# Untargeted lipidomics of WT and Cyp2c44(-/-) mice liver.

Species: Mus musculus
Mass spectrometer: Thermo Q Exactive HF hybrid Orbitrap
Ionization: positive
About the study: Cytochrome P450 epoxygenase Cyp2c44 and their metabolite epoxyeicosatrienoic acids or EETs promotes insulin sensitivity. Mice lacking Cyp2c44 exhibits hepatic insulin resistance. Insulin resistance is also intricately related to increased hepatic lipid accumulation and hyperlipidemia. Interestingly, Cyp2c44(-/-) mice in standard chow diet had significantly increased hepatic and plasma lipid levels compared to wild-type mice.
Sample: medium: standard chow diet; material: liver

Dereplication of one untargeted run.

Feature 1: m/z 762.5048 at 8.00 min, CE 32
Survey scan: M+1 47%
top (above 60% of base peak): [621.488 [C41H65O4+]]
mid (5-25%): [67.054 [C5H7+]; 81.070 [C6H9+]; 95.085 [C7H11+]; 91.054 [C7H7+]; 79.054 [C6H7+]; 93.070 [C7H9+]; 622.492; 337.273 [C21H37O3+]; 119.085 [C9H11+]; 335.258 [C21H35O3+]; 573.488 [C37H65O4+]; 105.070 [C8H9+]; 762.510 [C43H73NO8P+ precursor]; 69.070 [C5H9+]; 109.101 [C8H13+]; 121.101; 107.085 [C8H11+]]
Assignment: PE 38:7, C43H72NO8P, [M+H]+; phosphatidylethanolamine by its class-specific fragments.

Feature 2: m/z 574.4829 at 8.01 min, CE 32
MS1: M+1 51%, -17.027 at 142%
top (above 60% of base peak): [109.101 [C8H13+]]
high (25-60%): [301.216 [C20H29O2+]; 67.054 [C5H7+]; 81.070 [C6H9+]; 95.085 [C7H11+]]
mid (5-25%): [69.070 [C5H9+]; 127.111 [C8H15O+]; 93.070 [C7H9+]; 83.085 [C6H11+]; 107.085 [C8H11+]; 95.049 [C6H7O+]; 57.070 [C4H9+]; 221.154 [C14H21O2+]; 55.054 [C4H7+]; 121.101; 119.085 [C9H11+]; 300.204; 123.117]
Assignment: Likely formula C36H60O4 ([M+NH4]+, ion C36H64NO4+). Estimated probability 0.98.

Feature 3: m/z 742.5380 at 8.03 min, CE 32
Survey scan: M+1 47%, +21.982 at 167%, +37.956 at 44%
top (above 60% of base peak): [184.073 [C5H15NO4P+]]
mid (5-25%): [742.538 [C41H77NO8P+ precursor]; 86.096 [C5H12N+]; 125.000 [C2H6O4P+]]
Assignment: The ion is C41H77NO8P+. Estimated probability 1.00.

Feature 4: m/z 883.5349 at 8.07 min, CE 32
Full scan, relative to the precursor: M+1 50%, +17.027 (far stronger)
top (above 60% of base peak): [623.503]
mid (5-25%): [184.073 [C9H12O4+•]; 313.273 [C19H37O3+]; 95.085 [C7H11+]; 67.054 [C5H7+]; 81.070 [C6H9+]; 91.054 [C7H7+]; 624.507; 71.085 [C5H11+]; 79.054 [C6H7+]; 93.070 [C7H9+]; 105.070 [C8H9+]; 131.085 [C10H11+]; 85.101 [C6H13+]; 109.101 [C8H13+]]
low (below 5%): [117.070 [C9H9+]; 119.085 [C9H11+]]
Assignment: Lipid PI 38:6 (C47H79O13P, [M+H]+); chains and positions are not fixed. Estimated probability 0.97.

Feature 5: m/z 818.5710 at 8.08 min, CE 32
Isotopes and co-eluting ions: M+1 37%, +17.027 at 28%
top (above 60% of base peak): [184.073 [C5H15NO4P+]]
high (25-60%): [818.567 [C47H81NO8P+ precursor]]
mid (5-25%): [623.503; 86.096 [C5H12N+]; 124.999 [C2H6O4P+]; 649.515; 98.060 [C5H8NO+]]
low (below 5%): [60.081 [C3H10N+]]
Assignment: The ion is C47H81NO8P+. Class: Glycerophospholipids. Estimated probability 0.94.

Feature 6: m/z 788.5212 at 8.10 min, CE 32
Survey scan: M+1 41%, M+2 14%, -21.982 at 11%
top (above 60% of base peak): [647.504 [C43H67O4+]]
mid (5-25%): [67.055 [C5H7+]; 81.071; 91.055; 95.087; 79.055; 93.071; 788.526 [C45H75NO8P+ precursor]; 184.073 [C5H15NO4P+]; 648.506; 105.071; 119.085 [C9H11+]; 131.085 [C10H11+]; 109.101 [C8H13+]]
low (below 5%): [117.070 [C9H9+]; 107.087; 69.071 [C5H9+]; 133.101 [C10H13+]]
Assignment: The ion is C45H75NO8P+. Estimated probability 1.00.

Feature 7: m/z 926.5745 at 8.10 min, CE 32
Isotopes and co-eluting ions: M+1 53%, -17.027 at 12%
top (above 60% of base peak): [649.519]
mid (5-25%): [81.070 [C6H9+]; 67.054 [C5H7+]; 95.085 [C7H11+]; 91.053 [C7H7+]; 650.522; 79.054 [C6H7+]; 93.070 [C7H9+]; 69.070 [C5H9+]; 83.085 [C6H11+]]
low (below 5%): [121.101; 339.290 [C21H39O3+]; 105.070 [C8H9+]; 119.085 [C9H11+]]
Assignment: phosphatidylinositol; PI 40:7; C49H81O13P; [M+NH4]+.

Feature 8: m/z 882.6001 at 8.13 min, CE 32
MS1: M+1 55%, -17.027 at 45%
top (above 60% of base peak): [184.073 [C5H15NO4P+]]
high (25-60%): [882.601 [C52H85NO8P+ precursor]]
mid (5-25%): [86.096 [C5H12N+]; 125.000 [C2H6O4P+]]
Assignment: phosphatidylcholine; PC 44:10; C52H84NO8P; [M+H]+. Sum composition; the individual chains are not resolved.

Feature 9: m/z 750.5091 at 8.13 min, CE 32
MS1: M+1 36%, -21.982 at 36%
top (above 60% of base peak): [609.488 [C40H65O4+]]
mid (5-25%): [325.274 [C20H37O3+]; 95.085 [C7H11+]; 81.070 [C6H9+]; 561.487 [C36H65O4+]; 67.054 [C5H7+]; 91.054 [C7H7+]; 69.070 [C5H9+]; 184.073 [C5H15NO4P+]; 79.054 [C6H7+]; 93.070 [C7H9+]; 109.101 [C8H13+]; 83.086 [C6H11+]; 610.492; 121.101; 131.085 [C10H11+]; 55.054 [C4H7+]; 750.511 [C42H73NO8P+ precursor]]
Assignment: The ion is C42H73NO8P+. Class: Glycerophospholipids. Estimated probability 1.00.

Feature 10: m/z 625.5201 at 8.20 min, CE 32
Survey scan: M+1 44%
top (above 60% of base peak): [625.519 [C41H69O4+ precursor]]
high (25-60%): [339.289 [C21H39O3+]]
mid (5-25%): [81.070 [C6H9+]; 67.054 [C5H7+]; 95.085 [C7H11+]; 91.054 [C7H7+]; 69.070 [C5H9+]; 79.054 [C6H7+]; 93.070 [C7H9+]; 83.085 [C6H11+]; 105.070 [C8H9+]; 55.054 [C4H7+]; 119.085 [C9H11+]; 109.101 [C8H13+]; 121.101; 97.101 [C7H13+]; 107.085 [C8H11+]; 57.070 [C4H9+]]
Assignment: Likely formula C41H70O5 ([M+H-H2O]+, ion C41H69O4+). Estimated probability 0.91.

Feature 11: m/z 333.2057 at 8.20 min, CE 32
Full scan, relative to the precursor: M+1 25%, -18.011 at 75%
top (above 60% of base peak): [333.206 [C20H29O4+ precursor]; 81.070 [C6H9+]; 137.096 [C9H13O+]]
high (25-60%): [95.085 [C7H11+]; 121.101; 123.080; 107.085 [C8H11+]; 109.101 [C8H13+]; 123.117]
mid (5-25%): [105.070 [C8H9+]; 109.065 [C7H9O+]; 133.101 [C10H13+]; 85.065 [C5H9O+]; 119.085 [C9H11+]; 93.070 [C7H9+]; 67.054 [C5H7+]; 151.111 [C10H15O+]; 69.034 [C4H5O+]]
Assignment: The ion is C20H29O4+. Estimated probability 0.99.

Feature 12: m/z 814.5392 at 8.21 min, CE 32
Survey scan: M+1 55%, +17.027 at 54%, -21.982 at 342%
top (above 60% of base peak): [673.519]
high (25-60%): [184.073]
mid (5-25%): [93.070 [C7H9+]; 79.054 [C6H7+]; 91.054 [C7H7+]; 67.054 [C5H7+]; 81.070 [C6H9+]; 95.085 [C7H11+]; 674.522; 86.096 [C5H12N+]; 105.070 [C8H9+]; 107.085 [C8H11+]; 119.085 [C9H11+]; 131.085 [C10H11+]; 121.101; 117.070 [C9H9+]; 625.520 [C41H69O4+]]
low (below 5%): [124.999]
Assignment: The ion is C45H78NNaO8P+. Class: Glycerophospholipids. Another ion of the same compound would help confirm this. Estimated probability 0.97.

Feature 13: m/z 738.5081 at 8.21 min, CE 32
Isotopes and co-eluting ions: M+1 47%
top (above 60% of base peak): [597.487 [C39H65O4+]]
mid (5-25%): [311.258 [C19H35O3+]; 81.070 [C6H9+]; 67.054 [C5H7+]; 95.085 [C7H11+]; 91.054 [C7H7+]; 69.070 [C5H9+]; 93.070 [C7H9+]; 79.054 [C6H7+]; 738.507 [C41H73NO8P+ precursor]; 55.054 [C4H7+]; 119.085 [C9H11+]; 121.101; 598.489; 83.085 [C6H11+]; 105.070 [C8H9+]]
Assignment: Level 3: PE 36:5 | C41H72NO8P | [M+H]+.

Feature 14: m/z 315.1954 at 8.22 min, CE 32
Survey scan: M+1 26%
top (above 60% of base peak): [315.195 [C20H27O3+ precursor]]
high (25-60%): [109.101 [C8H13+]]
mid (5-25%): [137.096 [C9H13O+]; 81.070 [C6H9+]; 121.101; 107.085 [C8H11+]; 95.085 [C7H11+]; 79.054 [C6H7+]; 119.085 [C9H11+]; 161.096 [C11H13O+]; 105.070 [C8H9+]; 123.117; 93.070 [C7H9+]; 67.054 [C5H7+]; 123.080; 91.054 [C7H7+]; 135.080 [C9H11O+]; 107.049 [C7H7O+]]
Assignment: The ion is C20H27O3+. Estimated probability 1.00.

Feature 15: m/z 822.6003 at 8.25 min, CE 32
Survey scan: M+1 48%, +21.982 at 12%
top (above 60% of base peak): [184.073 [C5H15NO4P+]]
high (25-60%): [822.601 [C47H85NO8P+ precursor]]
mid (5-25%): [86.096 [C5H12N+]; 125.000 [C2H6O4P+]]
low (below 5%): [60.081 [C3H10N+]]
Assignment: The ion is C47H85NO8P+. Class: Glycerophospholipids. Estimated probability 0.99.

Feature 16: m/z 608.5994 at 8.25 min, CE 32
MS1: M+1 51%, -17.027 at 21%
top (above 60% of base peak): [591.571 [C39H75O3+ loss of NH3]]
high (25-60%): [573.561 [C39H73O2+ loss of H2O + NH3]; 123.117; 109.101 [C8H13+]; 69.070 [C5H9+]]
mid (5-25%): [95.085 [C7H11+]; 83.085 [C6H11+]; 81.070 [C6H9+]; 97.101 [C7H13+]; 111.117 [C8H15+]; 151.148 [C11H19+]; 57.070 [C4H9+]; 71.085 [C5H11+]; 124.120; 121.101; 111.080 [C7H11O+]; 67.054 [C5H7+]; 55.054 [C4H7+]]
Assignment: The ion is best explained as C39H78NO3+.

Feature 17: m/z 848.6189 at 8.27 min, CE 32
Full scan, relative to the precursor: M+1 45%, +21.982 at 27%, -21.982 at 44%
top (above 60% of base peak): [184.073 [C5H15NO4P+]]
high (25-60%): [848.616 [C49H87NO8P+ precursor]]
mid (5-25%): [86.096 [C5H12N+]; 125.000 [C2H6O4P+]]
Assignment: The ion is C49H87NO8P+. Estimated probability 0.99.

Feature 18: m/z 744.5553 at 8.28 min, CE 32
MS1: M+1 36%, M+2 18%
top (above 60% of base peak): [184.073 [C5H15NO4P+]]
high (25-60%): [744.554 [C41H79NO8P+ precursor]]
mid (5-25%): [86.096 [C5H12N+]; 124.999 [C2H6O4P+]]
low (below 5%): [60.081 [C3H10N+]]
Assignment: The ion is C41H79NO8P+. Estimated probability 0.99.

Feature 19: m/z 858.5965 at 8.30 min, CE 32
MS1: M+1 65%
top (above 60% of base peak): [184.073 [C5H15NO4P+]]
high (25-60%): [858.601 [C50H85NO8P+ precursor]]
mid (5-25%): [86.096 [C5H12N+]; 125.000 [C2H6O4P+]]
low (below 5%): [60.081 [C3H10N+]]
Assignment: Level 3: PC 42:8 | C50H84NO8P | [M+H]+.

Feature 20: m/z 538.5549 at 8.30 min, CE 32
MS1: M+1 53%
top (above 60% of base peak): [521.528 [C35H69O2+ loss of NH3]]
high (25-60%): [69.070 [C5H9+]]
mid (5-25%): [97.101 [C7H13+]; 83.086 [C6H11+]; 123.117; 95.085 [C7H11+]; 217.234; 300.988; 111.117 [C8H15+]; 109.101 [C8H13+]; 81.069 [C6H9+]; 125.132 [C9H17+]; 209.204; 349.846; 151.148 [C11H19+]; 199.783; 306.047]
Assignment: Ion formula probably C35H72NO2+. Estimated probability 0.86.

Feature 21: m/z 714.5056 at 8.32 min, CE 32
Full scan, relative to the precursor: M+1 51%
top (above 60% of base peak): [573.487 [C37H65O4+]]
mid (5-25%): [81.070 [C6H9+]; 67.054 [C5H7+]; 95.085 [C7H11+]; 69.070 [C5H9+]; 83.085 [C6H11+]; 93.070 [C7H9+]; 109.101 [C8H13+]; 574.489; 121.101; 55.054 [C4H7+]]
low (below 5%): [135.117 [C10H15+]; 714.507 [C39H73NO8P+ precursor]; 79.054 [C6H7+]]
Assignment: Level 3: PE 34:3 | C39H72NO8P | [M+H]+.

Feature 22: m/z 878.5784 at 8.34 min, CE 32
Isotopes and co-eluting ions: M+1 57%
top (above 60% of base peak): [601.518 [C39H69O4+]]
mid (5-25%): [184.073; 81.070 [C6H9+]; 95.085 [C7H11+]; 67.054 [C5H7+]; 602.521; 69.070 [C5H9+]; 83.085 [C6H11+]; 109.101 [C8H13+]]
low (below 5%): [121.101; 93.070 [C7H9+]; 107.085 [C8H11+]]
Assignment: Fragments are those of a phosphatidylinositol. Mass fits PI 36:3, C45H81O13P, as [M+NH4]+.

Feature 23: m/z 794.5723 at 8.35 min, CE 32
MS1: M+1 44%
top (above 60% of base peak): [184.073 [C5H15NO4P+]]
mid (5-25%): [86.096 [C5H12N+]; 794.570 [C45H81NO8P+ precursor]; 125.000 [C2H6O4P+]; 625.510]
low (below 5%): [60.081 [C3H10N+]]
Assignment: The ion is C45H81NO8P+. Estimated probability 1.00.

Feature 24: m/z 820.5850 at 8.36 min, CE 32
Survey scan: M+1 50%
top (above 60% of base peak): [184.073 [C5H15NO4P+]]
high (25-60%): [820.586 [C47H83NO8P+ precursor]]
mid (5-25%): [86.096 [C5H12N+]; 125.000 [C2H6O4P+]]
low (below 5%): [60.081 [C3H10N+]]
Assignment: The ion is C47H83NO8P+. Class: Glycerophospholipids. Estimated probability 0.99.

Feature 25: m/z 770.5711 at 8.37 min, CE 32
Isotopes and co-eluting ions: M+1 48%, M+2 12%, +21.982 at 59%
top (above 60% of base peak): [184.073 [C5H15NO4P+]]
mid (5-25%): [185.076; 86.096 [C5H12N+]; 125.000 [C2H6O4P+]; 186.077]
low (below 5%): [60.081 [C3H10N+]; 87.100]
Assignment: The ion is C43H81NO8P+. Class: Glycerophospholipids. Estimated probability 1.00.

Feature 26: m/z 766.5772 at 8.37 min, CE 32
top (above 60% of base peak): [184.073 [C5H15NO4P+]]
mid (5-25%): [766.575 [C44H81NO7P+ precursor]; 86.096 [C5H12N+]; 625.511; 125.000 [C2H6O4P+]]
low (below 5%): [60.081 [C3H10N+]]
Assignment: The ion is C44H81NO7P+. Class: Glycerophospholipids. Estimated probability 0.99.

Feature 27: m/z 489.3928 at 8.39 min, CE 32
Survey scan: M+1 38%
top (above 60% of base peak): [71.085 [C5H11+]; 57.070 [C4H9+]; 85.101 [C6H13+]; 149.023 [C8H5O3+]]
mid (5-25%): [99.117 [C7H15+]; 217.235; 300.996; 83.971; 286.081; 334.388; 244.132]
Assignment: The ion is C31H53O4+. Class: Benzene and substituted derivatives. Estimated probability 0.99.

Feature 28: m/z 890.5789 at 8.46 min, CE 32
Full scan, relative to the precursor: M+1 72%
top (above 60% of base peak): [613.519 [C40H69O4+]]
mid (5-25%): [327.290 [C20H39O3+]; 300.986; 95.085 [C7H11+]; 81.070 [C6H9+]; 614.517; 67.054 [C5H7+]; 91.054 [C7H7+]; 71.086 [C5H11+]; 105.070 [C8H9+]]
low (below 5%): [119.086 [C9H11+]; 109.101 [C8H13+]; 85.101 [C6H13+]]
Assignment: PI 37:4, C46H81O13P, [M+NH4]+; phosphatidylinositol by its class-specific fragments.

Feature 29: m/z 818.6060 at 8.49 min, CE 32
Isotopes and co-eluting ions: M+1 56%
top (above 60% of base peak): [184.073 [C5H15NO4P+]]
mid (5-25%): [818.607 [C48H85NO7P+ precursor]; 86.096 [C5H12N+]; 124.999 [C2H6O4P+]]
Assignment: [M+H]+ of PC O-40:7, C48H84NO7P (rule-based lipid annotation).
